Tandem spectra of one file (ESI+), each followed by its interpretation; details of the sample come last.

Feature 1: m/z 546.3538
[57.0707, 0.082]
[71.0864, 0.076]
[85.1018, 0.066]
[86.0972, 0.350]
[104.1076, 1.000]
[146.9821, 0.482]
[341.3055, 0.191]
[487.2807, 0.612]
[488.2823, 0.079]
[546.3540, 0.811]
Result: The ion is C26H54NNaO7P+. Confidence 1.00. RT 4.8 min.
Assigned peaks: 57.0707 = C4H9+; 71.0864 = C5H11+; 85.1018 = C6H13+; 86.0972 = C5H12N+; 104.1076 = C5H14NO+; 146.9821 = C2H5NaO4P+; 341.3055 = C21H41O3+; 487.2807 = C23H45NaO7P+ (C3H9N lost); 546.3540 = C26H54NNaO7P+ (precursor)

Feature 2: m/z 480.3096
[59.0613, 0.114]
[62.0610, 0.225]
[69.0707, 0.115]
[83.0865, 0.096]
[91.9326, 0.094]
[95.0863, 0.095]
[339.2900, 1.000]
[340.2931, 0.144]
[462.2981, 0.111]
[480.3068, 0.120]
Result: lysophosphatidylethanolamine; LPE 18:1; C23H46NO7P; [M+H]+. RT 4.1 min.
Assigned peaks: 62.0610 = C2H8NO+; 69.0707 = C5H9+; 83.0865 = C6H11+; 95.0863 = C7H11+; 339.2900 = C21H39O3+; 462.2981 = C23H45NO6P+ (H2O lost); 480.3068 = C23H47NO7P+ (precursor)

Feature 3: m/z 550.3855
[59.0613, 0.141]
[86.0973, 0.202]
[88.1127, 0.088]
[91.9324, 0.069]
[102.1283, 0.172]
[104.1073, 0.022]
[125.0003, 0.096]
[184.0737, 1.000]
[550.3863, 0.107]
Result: Lipid: LPC 20:1 (C28H56NO7P, [M+H]+). The chain is known only by its carbons and double bonds. RT 4.7 min.
Assigned peaks: 86.0973 = C5H12N+; 88.1127 = C5H14N+; 102.1283 = C6H16N+; 125.0003 = C2H6O4P+; 550.3863 = C28H57NO7P+ (precursor)

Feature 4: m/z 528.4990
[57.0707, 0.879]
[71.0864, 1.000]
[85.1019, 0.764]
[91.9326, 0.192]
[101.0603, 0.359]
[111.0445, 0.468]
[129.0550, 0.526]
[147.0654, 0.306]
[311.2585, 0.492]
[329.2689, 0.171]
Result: The ion is C32H66NO4+. Confidence 1.00. RT 4.3 min.
Assigned peaks: 57.0707 = C4H9+; 71.0864 = C5H11+; 85.1019 = C6H13+; 101.0603 = C5H9O2+; 111.0445 = C6H7O2+; 129.0550 = C6H9O3+; 147.0654 = C6H11O4+; 329.2689 = C19H37O4+

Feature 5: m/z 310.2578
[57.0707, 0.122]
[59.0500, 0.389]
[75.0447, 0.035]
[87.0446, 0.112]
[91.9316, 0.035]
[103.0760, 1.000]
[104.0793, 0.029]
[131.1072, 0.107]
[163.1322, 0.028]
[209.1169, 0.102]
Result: Ion C15H36NO5+, likely [M+NH4]+ of C15H32O5; structure open. Confidence 0.96. RT 4.4 min.
Assigned peaks: 57.0707 = C4H9+; 59.0500 = C3H7O+; 87.0446 = C4H7O2+; 103.0760 = C5H11O2+; 131.1072 = C7H15O2+
Structure candidates for C15H32O5 [M+NH4]+, most likely first: CCCCOCCOCCOCOCCOCCCC (in silico): 19%; none of these: 81%

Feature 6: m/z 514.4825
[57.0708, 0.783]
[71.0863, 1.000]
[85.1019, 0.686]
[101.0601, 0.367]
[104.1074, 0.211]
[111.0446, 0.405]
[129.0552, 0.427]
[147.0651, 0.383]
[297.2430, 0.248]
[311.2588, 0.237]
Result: The ion is C31H64NO4+. Confidence 1.00. RT 4.2 min.
Assigned peaks: 57.0708 = C4H9+; 71.0863 = C5H11+; 85.1019 = C6H13+; 101.0601 = C5H9O2+; 111.0446 = C6H7O2+; 129.0552 = C6H9O3+; 147.0651 = C6H11O4+

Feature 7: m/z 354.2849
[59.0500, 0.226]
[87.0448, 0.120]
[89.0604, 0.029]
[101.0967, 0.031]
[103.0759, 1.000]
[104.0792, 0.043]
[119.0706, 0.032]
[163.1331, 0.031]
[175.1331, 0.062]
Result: Ion C17H40NO6+, likely [M+NH4]+ of C17H36O6; structure open. Likely class: Organooxygen compounds. Confidence 0.95. RT 4.8 min.
Assigned peaks: 59.0500 = C3H7O+; 87.0448 = C4H7O2+; 103.0759 = C5H11O2+; 175.1331 = C9H19O3+
Structure candidates for C17H36O6 [M+NH4]+, most likely first: CCCCOCCOCCOCOCCOCCOCCCC: 42%; none of these: 58%

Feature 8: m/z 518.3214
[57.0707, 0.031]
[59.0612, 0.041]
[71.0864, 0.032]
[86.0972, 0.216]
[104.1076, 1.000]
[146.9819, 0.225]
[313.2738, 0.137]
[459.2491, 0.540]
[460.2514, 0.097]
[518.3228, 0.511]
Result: Lipid LPC 16:0 (C24H50NO7P, [M+Na]+), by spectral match. RT 4.2 min.
Assigned peaks: 57.0707 = C4H9+; 71.0864 = C5H11+; 86.0972 = C5H12N+; 104.1076 = C5H14NO+; 146.9819 = C2H5NaO4P+; 313.2738 = C19H37O3+; 459.2491 = C21H41NaO7P+ (C3H9N lost); 518.3228 = C24H50NNaO7P+ (precursor)

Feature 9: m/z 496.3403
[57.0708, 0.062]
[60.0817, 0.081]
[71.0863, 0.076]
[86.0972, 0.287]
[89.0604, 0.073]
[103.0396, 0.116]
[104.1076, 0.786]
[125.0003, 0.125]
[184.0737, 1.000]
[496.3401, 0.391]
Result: LPC 16:0, C24H50NO7P, [M+H]+; lysophosphatidylcholine by its class-specific fragments. RT 4.8 min.
Assigned peaks: 57.0708 = C4H9+; 60.0817 = C3H10N+; 71.0863 = C5H11+; 86.0972 = C5H12N+; 103.0396 = C4H7O3+; 104.1076 = C5H14NO+; 125.0003 = C2H6O4P+; 496.3401 = C24H51NO7P+ (precursor)

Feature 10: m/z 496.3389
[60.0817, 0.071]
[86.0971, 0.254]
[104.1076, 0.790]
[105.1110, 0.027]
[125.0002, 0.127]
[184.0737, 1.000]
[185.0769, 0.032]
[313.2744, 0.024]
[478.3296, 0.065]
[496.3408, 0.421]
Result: Lipid: LPC 16:0 (C24H50NO7P, [M+H]+). RT 4.2 min.
Assigned peaks: 60.0817 = C3H10N+; 86.0971 = C5H12N+; 104.1076 = C5H14NO+; 125.0002 = C2H6O4P+; 478.3296 = C24H49NO6P+ (H2O lost); 496.3408 = C24H51NO7P+ (precursor)

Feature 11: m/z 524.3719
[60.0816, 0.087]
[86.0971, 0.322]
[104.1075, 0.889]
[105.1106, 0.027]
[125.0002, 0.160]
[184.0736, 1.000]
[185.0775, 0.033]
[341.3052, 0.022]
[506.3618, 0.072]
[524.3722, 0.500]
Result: Lipid: LPC 18:0 (C26H54NO7P, [M+H]+). RT 4.9 min.
Assigned peaks: 60.0816 = C3H10N+; 86.0971 = C5H12N+; 104.1075 = C5H14NO+; 125.0002 = C2H6O4P+; 506.3618 = C26H53NO6P+ (H2O lost); 524.3722 = C26H55NO7P+ (precursor)

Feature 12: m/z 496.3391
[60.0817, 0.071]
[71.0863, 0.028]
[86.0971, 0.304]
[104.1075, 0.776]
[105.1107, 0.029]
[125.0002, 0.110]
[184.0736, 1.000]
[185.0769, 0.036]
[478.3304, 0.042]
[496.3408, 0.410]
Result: LPC 16:0, C24H50NO7P, [M+H]+; lysophosphatidylcholine by its class-specific fragments. The spectrum gives chain length, not branching or attachment site. RT 4.4 min.
Assigned peaks: 60.0817 = C3H10N+; 86.0971 = C5H12N+; 104.1075 = C5H14NO+; 125.0002 = C2H6O4P+; 478.3304 = C24H49NO6P+ (H2O lost); 496.3408 = C24H51NO7P+ (precursor)

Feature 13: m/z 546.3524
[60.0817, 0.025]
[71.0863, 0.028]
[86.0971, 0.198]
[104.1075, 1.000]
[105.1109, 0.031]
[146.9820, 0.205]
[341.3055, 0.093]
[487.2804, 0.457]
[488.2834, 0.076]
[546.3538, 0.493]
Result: The ion is C26H54NNaO7P+. Likely class: Glycerophospholipids. Confidence 1.00. RT 4.9 min.
Assigned peaks: 86.0971 = C5H12N+; 104.1075 = C5H14NO+; 146.9820 = C2H5NaO4P+; 341.3055 = C21H41O3+; 487.2804 = C23H45NaO7P+ (C3H9N lost); 546.3538 = C26H54NNaO7P+ (precursor)

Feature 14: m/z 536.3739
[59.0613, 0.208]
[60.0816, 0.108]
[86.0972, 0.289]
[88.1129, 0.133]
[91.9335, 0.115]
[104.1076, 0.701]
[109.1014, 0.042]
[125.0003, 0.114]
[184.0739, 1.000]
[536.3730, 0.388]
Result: Level 3: LPC 19:1 | C27H54NO7P | [M+H]+. The chain is known only by its carbons and double bonds. RT 4.4 min.
Assigned peaks: 60.0816 = C3H10N+; 86.0972 = C5H12N+; 88.1129 = C5H14N+; 104.1076 = C5H14NO+; 109.1014 = C8H13+; 125.0003 = C2H6O4P+; 536.3730 = C27H55NO7P+ (precursor)

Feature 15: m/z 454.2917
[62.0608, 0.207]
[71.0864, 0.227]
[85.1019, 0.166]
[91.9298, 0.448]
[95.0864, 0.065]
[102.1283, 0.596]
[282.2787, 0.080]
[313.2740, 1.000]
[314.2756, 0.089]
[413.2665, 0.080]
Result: Fragments are those of a lysophosphatidylethanolamine. Mass fits LPE 16:0, C21H44NO7P, as [M+H]+. RT 4.1 min.
Assigned peaks: 62.0608 = C2H8NO+; 71.0864 = C5H11+; 85.1019 = C6H13+; 95.0864 = C7H11+; 102.1283 = C6H16N+; 282.2787 = C18H36NO+; 313.2740 = C19H37O3+; 413.2665 = C19H42O7P+ (C2H3N lost)

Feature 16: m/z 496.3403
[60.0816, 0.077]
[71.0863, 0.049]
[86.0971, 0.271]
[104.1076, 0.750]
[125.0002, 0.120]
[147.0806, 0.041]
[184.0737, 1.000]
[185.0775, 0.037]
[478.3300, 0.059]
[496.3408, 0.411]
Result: Fragments are those of a lysophosphatidylcholine. Mass fits LPC 16:0, C24H50NO7P, as [M+H]+. RT 4.5 min.
Assigned peaks: 60.0816 = C3H10N+; 71.0863 = C5H11+; 86.0971 = C5H12N+; 104.1076 = C5H14NO+; 125.0002 = C2H6O4P+; 147.0806 = C10H11O+; 478.3300 = C24H49NO6P+ (H2O lost); 496.3408 = C24H51NO7P+ (precursor)

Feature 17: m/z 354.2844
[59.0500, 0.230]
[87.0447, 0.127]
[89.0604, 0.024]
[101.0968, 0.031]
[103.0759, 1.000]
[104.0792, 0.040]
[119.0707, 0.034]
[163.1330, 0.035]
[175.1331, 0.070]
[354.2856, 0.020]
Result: Ion C17H40NO6+, likely [M+NH4]+ of C17H36O6; structure open. Confidence 0.95. RT 4.1 min.
Assigned peaks: 59.0500 = C3H7O+; 87.0447 = C4H7O2+; 103.0759 = C5H11O2+; 175.1331 = C9H19O3+; 354.2856 = C17H40NO6+ (precursor)
Structure candidates for C17H36O6 [M+NH4]+, most likely first: CCCCOCCOCCOCOCCOCCOCCCC: 42%; none of these: 58%

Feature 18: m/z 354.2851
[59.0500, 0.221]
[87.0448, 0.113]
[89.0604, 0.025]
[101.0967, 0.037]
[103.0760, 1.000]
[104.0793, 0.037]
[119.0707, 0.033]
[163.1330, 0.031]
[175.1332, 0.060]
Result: Ion C17H40NO6+, likely [M+NH4]+ of C17H36O6; structure open. Likely class: Organooxygen compounds. Confidence 0.95. RT 5.0 min.
Assigned peaks: 59.0500 = C3H7O+; 87.0448 = C4H7O2+; 103.0760 = C5H11O2+; 175.1332 = C9H19O3+
Structure candidates for C17H36O6 [M+NH4]+, most likely first: CCCCOCCOCCOCOCCOCCOCCCC: 42%; none of these: 58%

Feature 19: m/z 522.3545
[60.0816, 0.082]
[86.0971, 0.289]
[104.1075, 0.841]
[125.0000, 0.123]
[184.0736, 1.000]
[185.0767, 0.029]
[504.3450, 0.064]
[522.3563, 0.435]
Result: Fragments are those of a lysophosphatidylcholine. Mass fits LPC 18:1, C26H52NO7P, as [M+H]+. RT 4.1 min.
Assigned peaks: 60.0816 = C3H10N+; 86.0971 = C5H12N+; 104.1075 = C5H14NO+; 125.0000 = C2H6O4P+; 504.3450 = C26H51NO6P+ (H2O lost); 522.3563 = C26H53NO7P+ (precursor)

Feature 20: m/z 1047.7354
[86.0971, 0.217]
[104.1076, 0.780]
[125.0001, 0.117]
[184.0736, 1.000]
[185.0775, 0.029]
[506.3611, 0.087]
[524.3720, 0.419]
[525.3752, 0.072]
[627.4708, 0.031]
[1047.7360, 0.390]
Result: The ion is C52H109N2O14P2+. Confidence 0.99. RT 5.0 min.
Assigned peaks: 86.0971 = C5H12N+; 104.1076 = C5H14NO+; 1047.7360 = C52H109N2O14P2+ (precursor)

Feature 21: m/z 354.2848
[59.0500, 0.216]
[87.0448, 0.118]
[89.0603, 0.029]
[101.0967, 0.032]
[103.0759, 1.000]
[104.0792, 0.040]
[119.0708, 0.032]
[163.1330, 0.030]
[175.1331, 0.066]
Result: Ion C17H40NO6+, likely [M+NH4]+ of C17H36O6; structure open. Confidence 0.95. RT 4.7 min.
Assigned peaks: 59.0500 = C3H7O+; 87.0448 = C4H7O2+; 103.0759 = C5H11O2+; 175.1331 = C9H19O3+
Structure candidates for C17H36O6 [M+NH4]+, most likely first: CCCCOCCOCCOCOCCOCCOCCCC: 42%; none of these: 58%

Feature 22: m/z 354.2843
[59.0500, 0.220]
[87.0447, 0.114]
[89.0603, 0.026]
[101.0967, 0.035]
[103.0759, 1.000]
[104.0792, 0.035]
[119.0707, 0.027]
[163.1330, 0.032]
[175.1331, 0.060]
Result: Ion C17H40NO6+, likely [M+NH4]+ of C17H36O6; structure open. Confidence 0.95. RT 4.2 min.
Assigned peaks: 59.0500 = C3H7O+; 87.0447 = C4H7O2+; 103.0759 = C5H11O2+; 175.1331 = C9H19O3+
Structure candidates for C17H36O6 [M+NH4]+, most likely first: CCCCOCCOCCOCOCCOCCOCCCC: 42%; none of these: 58%

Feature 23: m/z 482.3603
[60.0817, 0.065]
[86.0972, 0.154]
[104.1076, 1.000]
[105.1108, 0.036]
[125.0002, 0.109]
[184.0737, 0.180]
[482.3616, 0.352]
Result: [M+H]+ of LPC O-16:0, C24H52NO6P; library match, given at the level the spectrum supports. RT 4.5 min.
Assigned peaks: 60.0817 = C3H10N+; 86.0972 = C5H12N+; 104.1076 = C5H14NO+; 125.0002 = C2H6O4P+; 482.3616 = C24H53NO6P+ (precursor)

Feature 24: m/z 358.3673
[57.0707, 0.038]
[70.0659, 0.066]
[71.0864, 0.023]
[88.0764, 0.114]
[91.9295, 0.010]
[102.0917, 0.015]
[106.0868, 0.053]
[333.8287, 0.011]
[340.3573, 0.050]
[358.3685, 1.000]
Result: The ion is C22H48NO2+. Confidence 1.00. RT 5.0 min.
Assigned peaks: 57.0707 = C4H9+; 71.0864 = C5H11+; 340.3573 = C22H46NO+ (H2O lost); 358.3685 = C22H48NO2+ (precursor)

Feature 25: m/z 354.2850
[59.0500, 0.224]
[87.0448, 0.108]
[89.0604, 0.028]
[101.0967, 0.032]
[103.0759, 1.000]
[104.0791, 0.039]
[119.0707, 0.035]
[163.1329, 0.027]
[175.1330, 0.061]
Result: Ion C17H40NO6+, likely [M+NH4]+ of C17H36O6; structure open. Confidence 0.95. RT 4.4 min.
Assigned peaks: 59.0500 = C3H7O+; 87.0448 = C4H7O2+; 103.0759 = C5H11O2+; 175.1330 = C9H19O3+
Structure candidates for C17H36O6 [M+NH4]+, most likely first: CCCCOCCOCCOCOCCOCCOCCCC: 42%; none of these: 58%

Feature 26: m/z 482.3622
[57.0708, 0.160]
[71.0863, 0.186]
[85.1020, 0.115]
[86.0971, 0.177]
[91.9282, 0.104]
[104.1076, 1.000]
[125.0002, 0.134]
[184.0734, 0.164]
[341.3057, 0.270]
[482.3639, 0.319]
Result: [M+H]+ of C24H52NO6P. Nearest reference: LPC O-16:0; the fit is partial. RT 5.0 min.
Assigned peaks: 57.0708 = C4H9+; 71.0863 = C5H11+; 85.1020 = C6H13+; 86.0971 = C5H12N+; 104.1076 = C5H14NO+; 125.0002 = C2H6O4P+; 482.3639 = C24H53NO6P+ (precursor)

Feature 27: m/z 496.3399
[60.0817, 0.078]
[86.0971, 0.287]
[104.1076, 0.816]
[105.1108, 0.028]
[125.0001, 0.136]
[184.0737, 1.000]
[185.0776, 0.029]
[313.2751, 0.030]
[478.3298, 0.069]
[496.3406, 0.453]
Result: lysophosphatidylcholine; LPC 16:0; C24H50NO7P; [M+H]+. RT 4.0 min.
Assigned peaks: 60.0817 = C3H10N+; 86.0971 = C5H12N+; 104.1076 = C5H14NO+; 125.0001 = C2H6O4P+; 478.3298 = C24H49NO6P+ (H2O lost); 496.3406 = C24H51NO7P+ (precursor)

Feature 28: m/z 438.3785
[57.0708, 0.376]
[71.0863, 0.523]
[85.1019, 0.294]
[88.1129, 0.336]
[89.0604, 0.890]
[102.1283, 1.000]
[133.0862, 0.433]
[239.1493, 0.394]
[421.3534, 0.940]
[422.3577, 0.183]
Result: The ion is C23H52NO6+. Confidence 1.00. RT 4.0 min.
Assigned peaks: 57.0708 = C4H9+; 71.0863 = C5H11+; 85.1019 = C6H13+; 239.1493 = C10H23O6+; 421.3534 = C23H49O6+ (NH3 lost)

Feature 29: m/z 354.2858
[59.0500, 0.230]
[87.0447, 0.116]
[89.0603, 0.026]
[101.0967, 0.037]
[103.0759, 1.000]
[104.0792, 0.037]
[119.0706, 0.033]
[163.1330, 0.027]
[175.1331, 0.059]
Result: Ion C17H40NO6+, likely [M+NH4]+ of C17H36O6; structure open. Likely class: Organooxygen compounds. Confidence 0.95. RT 4.5 min.
Assigned peaks: 59.0500 = C3H7O+; 87.0447 = C4H7O2+; 103.0759 = C5H11O2+; 175.1331 = C9H19O3+
Structure candidates for C17H36O6 [M+NH4]+, most likely first: CCCCOCCOCCOCOCCOCCOCCCC: 42%; none of these: 58%

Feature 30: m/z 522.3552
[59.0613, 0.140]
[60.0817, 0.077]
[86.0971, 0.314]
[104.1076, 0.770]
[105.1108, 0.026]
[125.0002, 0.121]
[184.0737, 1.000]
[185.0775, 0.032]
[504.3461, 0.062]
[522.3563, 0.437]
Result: lysophosphatidylcholine; LPC 18:1; C26H52NO7P; [M+H]+. RT 4.3 min.
Assigned peaks: 60.0817 = C3H10N+; 86.0971 = C5H12N+; 104.1076 = C5H14NO+; 125.0002 = C2H6O4P+; 504.3461 = C26H51NO6P+ (H2O lost); 522.3563 = C26H53NO7P+ (precursor)

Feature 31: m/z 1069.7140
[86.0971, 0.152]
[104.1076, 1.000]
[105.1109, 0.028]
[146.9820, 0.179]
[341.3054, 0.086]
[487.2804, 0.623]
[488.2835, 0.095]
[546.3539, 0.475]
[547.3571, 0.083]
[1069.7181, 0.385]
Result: The ion is C52H108N2NaO14P2+. Likely class: Glycerophospholipids. Confidence 0.99. RT 4.9 min.
Assigned peaks: 86.0971 = C5H12N+; 104.1076 = C5H14NO+; 1069.7181 = C52H108N2NaO14P2+ (precursor)

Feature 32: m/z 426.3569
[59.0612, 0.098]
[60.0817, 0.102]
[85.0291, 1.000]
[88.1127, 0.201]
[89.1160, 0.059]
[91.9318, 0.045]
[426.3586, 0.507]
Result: C25H47NO4, [M+H]+: CAR 18:1 or an isomer (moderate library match). RT 4.2 min.
Assigned peaks: 60.0817 = C3H10N+; 85.0291 = C4H5O2+; 426.3586 = C25H48NO4+ (precursor)

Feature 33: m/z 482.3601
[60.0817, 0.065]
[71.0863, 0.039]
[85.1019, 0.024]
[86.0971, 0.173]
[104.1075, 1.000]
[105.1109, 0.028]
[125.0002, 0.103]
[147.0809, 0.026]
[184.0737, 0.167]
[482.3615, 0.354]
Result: Lipid LPC O-16:0 (C24H52NO6P, [M+H]+), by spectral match. RT 4.6 min.
Assigned peaks: 60.0817 = C3H10N+; 71.0863 = C5H11+; 85.1019 = C6H13+; 86.0971 = C5H12N+; 104.1075 = C5H14NO+; 125.0002 = C2H6O4P+; 482.3615 = C24H53NO6P+ (precursor)

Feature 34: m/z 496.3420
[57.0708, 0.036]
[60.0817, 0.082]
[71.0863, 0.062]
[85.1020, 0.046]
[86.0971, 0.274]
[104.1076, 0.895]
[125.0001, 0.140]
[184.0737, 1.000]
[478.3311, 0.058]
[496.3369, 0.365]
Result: lysophosphatidylcholine; LPC 16:0; C24H50NO7P; [M+H]+. The spectrum gives chain length, not branching or attachment site. RT 4.9 min.
Assigned peaks: 60.0817 = C3H10N+; 71.0863 = C5H11+; 85.1020 = C6H13+; 86.0971 = C5H12N+; 104.1076 = C5H14NO+; 125.0001 = C2H6O4P+; 478.3311 = C24H49NO6P+ (H2O lost); 496.3369 = C24H51NO7P+ (precursor)

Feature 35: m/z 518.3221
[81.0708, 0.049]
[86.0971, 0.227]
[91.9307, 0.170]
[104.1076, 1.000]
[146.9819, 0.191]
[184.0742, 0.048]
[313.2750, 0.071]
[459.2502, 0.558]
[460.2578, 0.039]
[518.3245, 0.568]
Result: LPC 16:0, C24H50NO7P, [M+Na]+ (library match). RT 4.3 min.
Assigned peaks: 86.0971 = C5H12N+; 104.1076 = C5H14NO+; 146.9819 = C2H5NaO4P+; 313.2750 = C19H37O3+; 459.2502 = C21H41NaO7P+ (C3H9N lost); 518.3245 = C24H50NNaO7P+ (precursor)

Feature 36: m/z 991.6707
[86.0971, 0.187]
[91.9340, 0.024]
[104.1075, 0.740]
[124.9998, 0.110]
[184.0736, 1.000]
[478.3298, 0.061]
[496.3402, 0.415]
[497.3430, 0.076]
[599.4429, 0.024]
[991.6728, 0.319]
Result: The ion is C48H101N2O14P2+. Confidence 0.98. RT 4.1 min.
Assigned peaks: 86.0971 = C5H12N+; 104.1075 = C5H14NO+; 991.6728 = C48H101N2O14P2+ (precursor)

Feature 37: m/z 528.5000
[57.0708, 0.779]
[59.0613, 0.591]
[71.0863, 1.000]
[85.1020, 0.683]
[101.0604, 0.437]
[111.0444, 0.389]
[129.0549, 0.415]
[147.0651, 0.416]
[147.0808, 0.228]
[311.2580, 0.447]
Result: The ion is C32H66NO4+. Confidence 1.00. RT 4.5 min.
Assigned peaks: 57.0708 = C4H9+; 71.0863 = C5H11+; 85.1020 = C6H13+; 101.0604 = C5H9O2+; 111.0444 = C6H7O2+; 129.0549 = C6H9O3+; 147.0651 = C6H11O4+; 147.0808 = C10H11O+

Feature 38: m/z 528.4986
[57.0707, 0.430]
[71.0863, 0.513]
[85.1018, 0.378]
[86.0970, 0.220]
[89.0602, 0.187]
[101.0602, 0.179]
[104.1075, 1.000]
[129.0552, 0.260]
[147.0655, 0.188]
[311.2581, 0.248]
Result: The ion is C32H66NO4+. Confidence 1.00. RT 4.0 min.
Assigned peaks: 57.0707 = C4H9+; 71.0863 = C5H11+; 85.1018 = C6H13+; 101.0602 = C5H9O2+; 129.0552 = C6H9O3+; 147.0655 = C6H11O4+

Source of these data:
Sample origin: Homo sapiens
MS platform: Q-Exactive
Preparation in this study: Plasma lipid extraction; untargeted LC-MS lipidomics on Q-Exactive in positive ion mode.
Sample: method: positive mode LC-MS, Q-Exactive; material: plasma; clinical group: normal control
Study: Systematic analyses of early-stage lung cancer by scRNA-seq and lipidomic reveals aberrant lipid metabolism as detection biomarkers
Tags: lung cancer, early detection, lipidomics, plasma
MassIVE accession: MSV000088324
